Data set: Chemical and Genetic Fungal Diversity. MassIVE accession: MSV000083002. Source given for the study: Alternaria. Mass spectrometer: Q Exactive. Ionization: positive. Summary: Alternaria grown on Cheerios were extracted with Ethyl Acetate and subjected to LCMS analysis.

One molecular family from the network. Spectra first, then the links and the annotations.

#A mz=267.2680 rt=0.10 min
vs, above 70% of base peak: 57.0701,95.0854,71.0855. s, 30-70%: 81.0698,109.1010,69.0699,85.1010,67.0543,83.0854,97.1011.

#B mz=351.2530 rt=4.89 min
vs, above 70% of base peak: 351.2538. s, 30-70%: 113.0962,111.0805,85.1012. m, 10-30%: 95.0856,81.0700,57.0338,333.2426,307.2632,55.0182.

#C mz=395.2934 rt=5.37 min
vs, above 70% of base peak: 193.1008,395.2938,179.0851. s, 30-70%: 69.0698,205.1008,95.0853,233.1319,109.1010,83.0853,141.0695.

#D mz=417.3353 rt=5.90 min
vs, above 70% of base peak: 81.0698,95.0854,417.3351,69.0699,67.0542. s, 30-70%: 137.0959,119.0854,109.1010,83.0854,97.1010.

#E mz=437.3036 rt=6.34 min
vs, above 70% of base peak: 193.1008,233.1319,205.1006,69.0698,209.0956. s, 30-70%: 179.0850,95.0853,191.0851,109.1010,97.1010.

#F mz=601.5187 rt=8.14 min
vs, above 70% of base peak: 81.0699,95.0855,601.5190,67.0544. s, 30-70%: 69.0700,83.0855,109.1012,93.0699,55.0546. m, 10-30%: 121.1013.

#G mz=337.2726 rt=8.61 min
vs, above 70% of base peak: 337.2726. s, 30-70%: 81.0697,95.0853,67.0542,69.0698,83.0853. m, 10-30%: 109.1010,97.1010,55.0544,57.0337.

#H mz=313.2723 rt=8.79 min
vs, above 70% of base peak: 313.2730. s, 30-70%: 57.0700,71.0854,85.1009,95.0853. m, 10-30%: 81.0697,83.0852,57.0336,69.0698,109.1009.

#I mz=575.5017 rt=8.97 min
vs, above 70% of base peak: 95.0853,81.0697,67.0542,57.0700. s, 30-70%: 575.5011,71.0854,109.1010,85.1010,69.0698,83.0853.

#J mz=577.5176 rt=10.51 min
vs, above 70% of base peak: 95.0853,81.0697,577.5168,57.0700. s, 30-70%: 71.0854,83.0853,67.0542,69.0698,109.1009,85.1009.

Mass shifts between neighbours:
F - G: 264.2461 (+C18H32O)
F - I: 26.0170 (+C2H2)
D - G: 80.0627 (+C6H8)
B - G: 13.9804 (+O -H2)
E - G: 100.0309 (+C8H4)
J - I: 2.0159 (+H2)
I - A: 308.2337 (+C19H32O3)
I - H: 262.2294 (+C18H30O)
E - C: 42.0101 (+C2H2O)

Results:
F: Ion C39H69O4+, likely [M+H-H2O]+ of C39H70O5; structure open.
G: Composition C21H37O3+; not identified further.
I: Composition C37H67O4+; not identified further. Class: Glycerolipids.
D: Composition C27H45O3+; not identified further.
B: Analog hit: FA 18:3;O | [M+H]+ | delta +56.0262 | +C3H4O. So [M+H]+ of C21H34O4. The scaffold is a hypothesis.
E: Tentative composition C29H41O3+.
J: Composition C37H69O4+; not identified further.
A: Ion C18H35O+, likely [M+H]+ of C18H34O; structure open.
H: Composition C19H37O3+; not identified further. Class: Glycerolipids.
C: Peaks explained: 205.1008 C16H13+, 193.1008 C15H13+, 179.0851 C14H11+, 109.1010 C8H13+, 95.0853 C7H11+, 69.0698 C5H9+. Tentative composition C27H39O2+.
